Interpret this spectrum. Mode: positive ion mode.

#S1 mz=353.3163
68.898 5
69.069 5 [C5H9+]
106.070 5
109.101 16 [C8H13+]
110.104 6
135.044 14 [C8H7O2+]
154.122 100 [C9H16NO+]
155.126 77
171.150 17 [C9H19N2O+]
172.153 12
217.110 6
308.322 5
Interpretation: The ion is C21H41N2O2+. Retention time: 730 s.

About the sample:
Organism or sample type: Piper
MS platform: Orbitrap ID-X
Preparation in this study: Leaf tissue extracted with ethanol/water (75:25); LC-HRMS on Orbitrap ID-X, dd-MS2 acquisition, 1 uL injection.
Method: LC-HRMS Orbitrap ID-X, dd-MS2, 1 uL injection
Extract: ethanol/water 75:25
Material: leaf
Title: Piper Plants LC-HRMS Screening
